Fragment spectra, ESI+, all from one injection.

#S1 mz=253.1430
strong (>30%): 171.1172 [C13H15+ (CH6O4 lost)] 217.1228 [C14H17O2+ (2 H2O lost)] 235.1336 [C14H19O3+ (H2O lost)] 253.1416 [C14H21O4+ (precursor)]
medium (5-30%): 56.9653 81.0700 [C6H9+] 95.0856 [C7H11+] 105.0698 [C8H9+] 107.0856 [C8H11+] 119.0856 [C9H11+] 131.0854 [C10H11+] 133.1012 [C10H13+] 135.0804 [C9H11O+] 147.1169 [C11H15+] 157.1012 [C12H13+ (C2H8O4 lost)] 175.1120 [C12H15O+ (C2H6O3 lost)] 189.1275 [C13H17O+ (CH2O2 + H2O lost)] 207.1375 [C13H19O2+ (CH2O2 lost)]
Result: Ion C14H21O4+, likely [M+H]+ of C14H20O4; structure open. Estimated probability 0.88. Retention time: 2.7 min.

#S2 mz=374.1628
strong (>30%): 259.1327 [C16H19O3+] 321.1153 [C17H21O4S+ (2 H2O + NH3 lost)]
medium (5-30%): 86.0967 186.1040 [C13H14O+•] 214.1355 241.1223 [C16H17O2+] 242.1283 260.1360 265.0894 [C14H17O3S+] 293.1198 [C16H21O3S+ (CH7NO3 lost)] 322.1189
weak (<5%): 70.0654 81.0700 187.1073 199.1116 [C14H15O+] 213.1279 241.0533 [C11H13O4S+] 343.1649
Result: Ion C17H28NO6S+, likely [M+NH4]+ of C17H24O6S; structure open. Estimated probability 0.95. Retention time: 2.7 min.

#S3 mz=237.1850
strong (>30%): 81.0703 [C6H9+] 95.0856 [C7H11+] 109.1012 [C8H13+] 121.1012 [C9H13+] 237.1852 [C15H25O2+ (precursor)]
medium (5-30%): 55.0548 [C4H7+] 56.9654 57.0705 [C4H9+] 69.0703 [C5H9+] 107.0856 [C8H11+] 121.0649 [C8H9O+] 123.1167 [C9H15+] 135.0804 [C9H11O+] 135.1169 [C10H15+] 145.1014 177.1274 [C12H17O+ (C3H8O lost)] 219.1381 219.1745 [C15H23O+ (H2O lost)]
Result: The ion is C15H25O2+. Estimated probability 1.00. Retention time: 2.8 min.

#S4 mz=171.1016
strong (>30%): 55.0548 [C4H7+] 83.0857 [C6H11+ (C3H4O3 lost)] 97.1013 [C7H13+ (C2H2O3 lost)]
medium (5-30%): 55.0184 [C3H3O+] 67.0546 [C5H7+] 69.0339 [C4H5O+] 69.0703 [C5H9+] 79.0545 [C6H7+ (C3H8O3 lost)] 81.0701 [C6H9+ (C3H6O3 lost)] 83.0493 [C5H7O+ (C4H8O2 lost)] 88.9527 89.0711 93.0699 [C7H9+ (C2H6O3 lost)] 98.1045 107.0856 [C8H11+ (CH2O2 + H2O lost)] 125.0962 [C8H13O+ (CH2O2 lost)] 130.9666 148.9771
Result: The ion is C9H15O3+. Likely class: Lactones. Estimated probability 1.00. Retention time: 2.8 min.

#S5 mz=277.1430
strong (>30%): 163.0755 [C10H11O2+] 199.1119 [C14H15O+ (C2H6O3 lost)] 213.1638 241.1225 [C16H17O2+ (2 H2O lost)] 259.1329 [C16H19O3+ (H2O lost)]
medium (5-30%): 81.0701 [C6H9+] 135.0805 [C9H11O+] 145.0649 [C10H9O+] 157.1013 [C12H13+] 161.0963 [C11H13O+] 164.0788 171.1169 [C13H15+] 186.1039 [C13H14O+•] 213.1282 [C15H17O+ (CH2O2 + H2O lost)] 231.1744 259.1689 260.1364 277.1430 [C16H21O4+ (precursor)]
Result: The ion is C16H21O4+. Estimated probability 1.00. Retention time: 2.8 min.

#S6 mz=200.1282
strong (>30%): 126.0914 [C7H12NO+ (C3H6O2 lost)] 200.1283 [C10H18NO3+ (precursor)]
medium (5-30%): 55.0548 [C4H7+] 83.0857 [C6H11+] 95.0856 [C7H11+] 119.0856 [C9H11+ (CH7NO3 lost)] 127.0949 128.9508 137.0962 [C9H13O+ (CH5NO2 lost)] 165.0912 [C10H13O2+ (H2O + NH3 lost)]
weak (<5%): 69.0701 93.0701 109.1011 135.9454 146.9614 155.1069 158.9614 183.1020
Result: Ion C10H18NO3+, likely [M+H]+ of C10H17NO3; structure open. Estimated probability 0.94. Retention time: 2.8 min.

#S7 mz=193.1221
strong (>30%): 147.1169 [C11H15+ (CH2O2 lost)] 150.0439 157.1014 [C12H13+ (2 H2O lost)] 175.1119 [C12H15O+ (H2O lost)] 193.1224 [C12H17O2+ (precursor)]
medium (5-30%): 67.0547 [C5H7+] 81.0702 [C6H9+] 91.0543 [C7H7+] 93.0699 [C7H9+] 97.0649 [C6H9O+ (C6H8O lost)] 105.0700 [C8H9+ (C4H8O2 lost)] 109.0649 [C7H9O+ (C5H8O lost)] 119.0856 [C9H11+ (C3H6O2 lost)] 133.1012 [C10H13+ (C2H4O2 lost)] 148.1203 149.0964 [C10H13O+ (C2H4O lost)] 159.0491 176.1154
Result: The ion is C12H17O2+. May be an in-source fragment. Estimated probability 0.99. Retention time: 2.8 min.

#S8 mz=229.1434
strong (>30%): 147.1168 [C11H15+ (CH6O4 lost)] 165.1275 [C11H17O+ (CH2O2 + H2O lost)] 229.1435 [C12H21O4+ (precursor)]
medium (5-30%): 67.0546 [C5H7+] 81.0701 [C6H9+] 91.0543 [C7H7+] 97.0648 [C6H9O+] 105.0699 [C8H9+] 107.0856 [C8H11+] 119.0856 [C9H11+] 121.1012 [C9H13+] 123.1168 [C9H15+] 148.1202 157.1013 [C12H13+ (H8O4 lost)] 166.1311 175.1118 [C12H15O+ (3 H2O lost)] 193.1223 [C12H17O2+ (2 H2O lost)] 211.1327
Result: Tentative: FA 12:2;O2 (C12H20O4, [M+H]+). Retention time: 2.8 min.

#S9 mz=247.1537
strong (>30%): 147.1169 [C11H15+] 165.1275 [C11H17O+ (CH6O4 lost)] 229.1436 [C12H21O4+ (H2O lost)]
medium (5-30%): 81.0701 [C6H9+] 91.0543 [C7H7+] 105.0699 [C8H9+] 119.0856 [C9H11+] 121.1012 [C9H13+] 123.1169 [C9H15+] 148.1202 157.1014 [C12H13+ (H10O5 lost)] 175.1119 [C12H15O+ (H8O4 lost)] 193.1224 [C12H17O2+ (3 H2O lost)] 211.1327 [C12H19O3+ (2 H2O lost)] 230.1470
weak (<5%): 97.0649 [C6H9O+] 107.0856 [C8H11+] 124.0871
Result: Ion C12H23O5+, likely [M+H]+ of C12H22O5; structure open. Estimated probability 0.99. Retention time: 2.8 min.
Possible structures for C12H22O5 [M+H]+ (probability): 3-hydroxydodecanedioic acid, O=C(O)CCCCCCCCC(O)CC(=O)O, p=43% | 6-hydroxydodecanedioic acid, O=C(O)CCCCCC(O)CCCCC(=O)O, p=8% | 5-hydroxydodecanedioic acid, O=C(O)CCCCCCC(O)CCCC(=O)O, p=5% | not listed, p=44%

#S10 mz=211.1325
strong (>30%): 81.0701 [C6H9+] 83.0857 [C6H11+] 105.0699 [C8H9+] 119.0856 [C9H11+ (C3H8O3 lost)] 126.0914 147.1169 [C11H15+ (CH2O2 + H2O lost)] 194.1175
medium (5-30%): 55.0548 [C4H7+] 67.0546 [C5H7+] 91.0543 [C7H7+] 97.0648 [C6H9O+] 107.0856 [C8H11+] 121.1012 [C9H13+ (C3H6O3 lost)] 123.1168 [C9H15+ (C3H4O3 lost)] 148.1204 157.1014 [C12H13+ (3 H2O lost)] 165.1275 [C11H17O+ (CH2O2 lost)] 175.1119 [C12H15O+ (2 H2O lost)]
Result: The ion is C12H19O3+. May be an in-source fragment. Estimated probability 1.00. Retention time: 2.9 min.

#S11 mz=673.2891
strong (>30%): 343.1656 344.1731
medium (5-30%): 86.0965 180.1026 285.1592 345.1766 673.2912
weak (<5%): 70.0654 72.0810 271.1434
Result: No confident match or formula. Retention time: 2.9 min.

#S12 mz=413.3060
strong (>30%): 81.0700 [C6H9+] 109.1013 [C8H13+] 157.1013 [C12H13+] 251.1791 [C19H23+] 269.1905 [C19H25O+] 349.2383 367.1587 377.2838 [C27H37O+ (2 H2O lost)] 395.2955 [C27H39O2+ (H2O lost)] 413.3056 [C27H41O3+ (precursor)]
medium (5-30%): 70.0655 95.0856 [C7H11+] 107.0856 [C8H11+] 145.1013 [C11H13+] 159.1171 [C12H15+] 209.1329 [C16H17+] 315.1947 [C20H27O3+ (C7H14 lost)] 396.2999
Result: Formula only (level 4): ion C27H41O3+; adduct uncertain. Retention time: 2.9 min.

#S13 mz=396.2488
strong (>30%): 110.0714 [C5H8N3+] 396.2495 [C20H34N3O5+ (precursor)]
medium (5-30%): 81.0701 [C6H9+] 86.0966 [C5H12N+] 87.0441 [C4H7O2+] 156.0770 [C6H10N3O2+] 350.2440 [C19H32N3O3+ (CH2O2 lost)] 351.2495
weak (<5%): 95.0605 [C5H7N2+] 95.0855 [C7H11+] 109.1015 [C8H13+] 112.0871 [C5H10N3+] 115.0389 [C5H7O3+] 120.0806 [C8H10N+] 251.1792 [C19H23+] 269.1892 [C19H25O+] 299.1622 315.1945
Result: Ion C20H34N3O5+, likely [M+H]+ of C20H33N3O5; structure open. Estimated probability 0.92. Retention time: 2.9 min.
Possible structures for C20H33N3O5 [M+H]+ (probability): O=C(O)CCCCCCCCCCCCC(=O)NC(Cc1cnc[nH]1)C(=O)O (in silico), p=15% | CCCCCCCCCCOC(=O)CCC(=O)NC(Cc1cnc[nH]1)C(=O)O (in silico), p=3% | not listed, p=82%

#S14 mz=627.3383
strong (>30%): 70.0655 [C4H8N+] 86.0966 [C5H12N+] 166.0863 [C9H12NO2+] 180.1020 [C10H14NO2+] 303.1701 [C17H23N2O3+] 305.1852 [C17H25N2O3+] 377.1708 [C19H25N2O6+] 502.2546 [C26H36N3O7+] 627.3384 [C33H47N4O8+ (precursor)]
medium (5-30%): 72.0811 [C4H10N+] 120.0811 [C8H10N+] 138.0913 [C8H12NO+] 182.0809 [C9H12NO3+] 360.1451 [C19H22NO6+] 466.2316 484.2455 488.2379 [C25H34N3O7+] 503.2601
Result: Ion C33H47N4O8+, likely [M+H]+ of C33H46N4O8; structure open. Estimated probability 0.91. Retention time: 2.9 min.

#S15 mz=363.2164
strong (>30%): 57.0704 [C4H9+] 81.0701 [C6H9+] 95.0857 [C7H11+] 147.1171 [C11H15+] 149.0236 [C8H5O3+] 281.1897 [C20H25O+ (CH6O4 lost)] 291.1963 [C18H27O3+ (C3H4O2 lost)] 299.1996 [C20H27O2+ (CH2O2 + H2O lost)] 317.2100 [C20H29O3+ (CH2O2 lost)]
medium (5-30%): 107.0855 [C8H11+] 121.1013 [C9H13+] 131.0854 [C10H11+] 133.1014 [C10H13+] 137.0961 [C9H13O+] 145.1012 [C11H13+] 149.0965 [C10H13O+] 300.2042 327.1935 [C21H27O3+ (2 H2O lost)]
Result: Formula only (level 4): C21H30O5, [M+H]+. Retention time: 2.9 min.

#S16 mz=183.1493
strong (>30%): 72.0811 [C4H10N+]
medium (5-30%): 57.0704 [C4H9+] 100.0757 [C5H10NO+ (C5H9N lost)] 136.0757 156.1385 [C9H18NO+ (HCN lost)] 164.0707
weak (<5%): 73.0844 113.9638 119.0856 137.0961
Result: The ion is C10H19N2O+. Estimated probability 1.00. Retention time: 2.9 min.

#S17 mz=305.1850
strong (>30%): 180.1020 [C10H14NO2+]
medium (5-30%): 95.0856 [C7H11+] 108.0808 [C7H10N+] 124.0757 [C7H10NO+] 138.0914 [C8H12NO+] 166.0863 [C9H12NO2+] 181.1054 245.1649 [C15H21N2O+ (C2H4O2 lost)] 305.1851 [C17H25N2O3+ (precursor)]
weak (<5%): 120.0809 126.0914 167.0906 168.1019 [C9H14NO2+] 246.1683
Result: The ion is C17H25N2O3+. Estimated probability 0.98. Retention time: 2.9 min.

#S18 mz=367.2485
strong (>30%): 147.1169 [C11H15+] 331.2264 [C21H31O3+ (2 H2O lost)] 349.2376 [C21H33O4+ (H2O lost)]
medium (5-30%): 95.0855 [C7H11+] 105.0700 [C8H9+] 107.0856 [C8H11+] 131.0856 [C10H11+] 133.1011 [C10H13+] 145.1013 [C11H13+] 253.1949 [C19H25+] 267.1737 [C19H23O+] 285.1848 [C19H25O2+ (C2H10O3 lost)] 295.2048 [C21H27O+ (H8O4 lost)] 303.1946 [C19H27O3+ (C2H8O2 lost)] 313.1788 313.2157 [C21H29O2+ (3 H2O lost)] 332.2292 349.1996
Result: The ion is C21H35O5+. Likely class: Steroids and steroid derivatives. Estimated probability 1.00. Retention time: 3.0 min.

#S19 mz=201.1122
strong (>30%): 119.0856 [C9H11+ (CH6O4 lost)] 137.0962 [C9H13O+ (CH2O2 + H2O lost)]
medium (5-30%): 91.0543 [C7H7+] 93.0700 [C7H9+] 95.0856 [C7H11+] 109.1013 [C8H13+ (C2H4O4 lost)] 120.0889 128.9508 138.0995 147.0805 [C10H11O+ (3 H2O lost)] 155.1068 [C9H15O2+ (CH2O2 lost)] 165.0911 [C10H13O2+ (2 H2O lost)] 183.1017 [C10H15O3+ (H2O lost)] 201.1122 [C10H17O4+ (precursor)]
weak (<5%): 67.0546 [C5H7+] 101.0234 [C4H5O3+] 138.0439 146.9613
Result: The ion is C10H17O4+. Estimated probability 1.00. Retention time: 3.0 min.

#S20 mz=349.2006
strong (>30%): 81.0701 [C6H9+] 95.0856 [C7H11+] 107.0856 [C8H11+] 109.1012 [C8H13+] 119.0855 [C9H11+] 121.0648 [C8H9O+] 121.1012 [C9H13+] 133.1012 [C10H13+] 135.1167 [C10H15+] 145.1012 [C11H13+] 147.1168 [C11H15+] 161.0962 [C11H13O+] 243.1742 [C17H23O+] 285.1847 [C19H25O2+ (CH2O2 + H2O lost)] 303.1948 [C19H27O3+ (CH2O2 lost)] 313.2157 331.1900 [C20H27O4+ (H2O lost)] 349.2000 [C20H29O5+ (precursor)]
Result: The ion is C20H29O5+. Estimated probability 1.00. Possibly an in-source product of S18. Retention time: 3.0 min.

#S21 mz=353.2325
strong (>30%): 81.0701 [C6H9+] 95.0856 [C7H11+] 107.0856 [C8H11+] 109.1012 [C8H13+] 121.1012 [C9H13+] 131.0857 [C10H11+] 133.1012 [C10H13+] 145.1012 [C11H13+] 147.1170 [C11H15+] 193.1224 [C12H17O2+] 253.1951 [C19H25+] 271.2054 [C19H27O+ (CH6O4 lost)] 289.2156 [C19H29O2+ (CH2O2 + H2O lost)] 299.1996 [C20H27O2+ (3 H2O lost)] 317.2104 [C20H29O3+ (2 H2O lost)]
medium (5-30%): 105.0700 [C8H9+] 139.1119 [C9H15O+] 272.2094
Result: Ion C20H33O5+, likely [M+H]+ of C20H32O5; structure open. Estimated probability 0.97. Retention time: 3.0 min.

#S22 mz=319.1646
strong (>30%): 148.0757 [C9H10NO+] 166.0864 [C9H12NO2+] 194.0813 [C10H12NO3+]
medium (5-30%): 149.0800 167.0898 195.0846 273.1596 [C16H21N2O2+ (CH2O2 lost)] 274.1632 301.1541 [C17H21N2O3+ (H2O lost)] 319.1605
weak (<5%): 124.0757 [C7H10NO+] 176.0704 231.1497 [C14H19N2O+ (C3H4O3 lost)] 254.1983 259.1441 272.2086 291.1704 302.1579
Result: Ion C17H23N2O4+, likely [M+H]+ of C17H22N2O4; structure open. Estimated probability 0.92. Retention time: 3.0 min.

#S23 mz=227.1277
strong (>30%): 111.0441 [C6H7O2+] 153.1275 [C10H17O+ (C2H2O3 lost)] 163.1118 [C11H15O+ (CH2O2 + H2O lost)] 181.1224 [C11H17O2+ (CH2O2 lost)] 191.1066 [C12H15O2+ (2 H2O lost)]
medium (5-30%): 67.0546 [C5H7+] 81.0701 [C6H9+] 83.0493 [C5H7O+] 93.0699 [C7H9+] 107.0856 [C8H11+] 109.1012 [C8H13+] 111.0804 [C7H11O+] 121.1012 [C9H13+] 135.1168 [C10H15+ (C2H4O4 lost)] 145.1013 [C11H13+ (CH6O4 lost)] 173.0963 [C12H13O+ (3 H2O lost)] 209.1172 [C12H17O3+ (H2O lost)] 227.1273 [C12H19O4+ (precursor)]
Result: Ion C12H19O4+, likely [M+H]+ of C12H18O4; structure open. Estimated probability 0.84. Retention time: 3.0 min.

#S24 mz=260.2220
strong (>30%): 224.2011 [C14H26NO+ (2 H2O lost)] 242.2115 [C14H28NO2+ (H2O lost)] 260.2219 [C14H30NO3+ (precursor)]
medium (5-30%): 69.0703 [C5H9+] 81.0701 [C6H9+] 83.0858 [C6H11+] 95.0856 [C7H11+] 97.1013 [C7H13+] 107.0855 [C8H11+] 109.1013 [C8H13+] 121.1013 [C9H13+] 133.1014 [C10H13+] 186.1042 189.1637 [C14H21+ (H9NO3 lost)] 215.1796 225.2045 243.2149
weak (<5%): 123.1170 [C9H15+]
Result: Ion C14H30NO3+, likely [M+H]+ of C14H29NO3; structure open. Likely class: Fatty Acyls. Estimated probability 0.98. Retention time: 3.0 min.

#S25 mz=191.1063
strong (>30%): 139.9822 145.1012 [C11H13+ (CH2O2 lost)] 163.1118 [C11H15O+ (CO lost)] 167.9772 173.0966 [C12H13O+ (H2O lost)] 191.1067 [C12H15O2+ (precursor)]
medium (5-30%): 56.9654 81.0700 [C6H9+] 105.0700 [C8H9+ (C4H6O2 lost)] 105.9630 107.0855 [C8H11+ (C4H4O2 lost)] 119.0856 [C9H11+ (C3H4O2 lost)] 128.0195 131.0859 [C10H11+ (C2H4O2 lost)] 135.1171 [C10H15+ (C2O2 lost)] 146.1047 167.0555 177.0854
Result: The ion is C12H15O2+. Estimated probability 1.00. Retention time: 3.0 min.

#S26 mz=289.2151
strong (>30%): 81.0700 [C6H9+] 93.0700 [C7H9+] 95.0856 [C7H11+] 105.0699 [C8H9+] 107.0856 [C8H11+] 109.1012 [C8H13+] 119.0856 [C9H11+] 121.1013 [C9H13+] 131.0856 [C10H11+] 133.1015 [C10H13+] 145.1015 [C11H13+] 147.1168 [C11H15+] 149.1324 [C11H17+] 159.1171 [C12H15+] 213.1636 [C16H21+ (C3H8O2 lost)] 253.1950 [C19H25+ (2 H2O lost)] 271.2054 [C19H27O+ (H2O lost)] 289.2156 [C19H29O2+ (precursor)]
Result: The ion is C19H29O2+. Estimated probability 1.00. Retention time: 3.0 min.

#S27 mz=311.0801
strong (>30%): 156.0114 [C6H6NO2S+] 156.0769 [C6H10N3O2+] 311.0802 [C12H15N4O4S+ (precursor)]
medium (5-30%): 92.0495 [C6H6N+] 108.0444 [C6H6NO+] 218.0231 [C6H8N3O4S+ (C6H7N lost)] 245.1032 [C12H13N4O2+ (H2O2S lost)]
weak (<5%): 68.0498 109.0478 127.0502 [C5H7N2O2+] 154.0612 [C6H8N3O2+] 155.0690 157.0151 157.0808 173.0584 230.0798 246.1067
Result: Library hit: Sulfadimethoxine; C12H14N4O4S; [M+H]+; COc1cc(NS(=O)(=O)c2ccc(N)cc2)nc(OC)n1. The spectrum does not separate it from Sulfadoxine (COc1ncnc(NS(=O)(=O)c2ccc(N)cc2)c1OC). Retention time: 3.1 min.

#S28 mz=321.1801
strong (>30%): 108.0808 [C7H10N+] 126.0913 [C7H12NO+] 150.0914 [C9H12NO+] 168.1020 [C9H14NO2+] 178.0863 [C10H12NO2+] 275.1750 [C16H23N2O2+ (CH2O2 lost)]
medium (5-30%): 55.0547 [C4H7+] 83.0857 [C6H11+] 136.0757 [C8H10NO+] 151.0949 169.1054 179.0898 196.0968 [C10H14NO3+] 276.1783 293.1854 [C16H25N2O3+ (CO lost)] 303.1696 [C17H23N2O3+ (H2O lost)] 304.1729 321.1804 [C17H25N2O4+ (precursor)]
Result: Ion C17H25N2O4+, likely [M+H]+ of C17H24N2O4; structure open. Estimated probability 0.92. Retention time: 3.1 min.

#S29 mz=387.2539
strong (>30%): 133.1012 [C10H13+] 175.1118 [C12H15O+] 193.1224 [C12H17O2+] 351.2321 [C24H31O2+ (2 H2O lost)] 369.2426 [C24H33O3+ (H2O lost)] 370.2459 387.2542 [C24H35O4+ (precursor)]
medium (5-30%): 95.0856 [C7H11+] 99.0442 [C5H7O2+] 119.0857 [C9H11+] 147.0803 [C10H11O+] 147.1170 [C11H15+] 157.1015 [C12H13+] 159.1170 [C12H15+] 185.1326 [C14H17+] 275.1638 [C17H23O3+] 315.1934 [C20H27O3+ (C4H8O lost)] 352.2351
Result: The ion is C24H35O4+. Estimated probability 1.00. Retention time: 3.1 min.

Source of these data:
Organism: Rattus norvegicus
MS platform: Q Exactive
Study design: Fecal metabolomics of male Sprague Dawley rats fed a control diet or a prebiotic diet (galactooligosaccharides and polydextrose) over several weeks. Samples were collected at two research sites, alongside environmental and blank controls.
This injection: material: feces
Project: ONR RatStudy
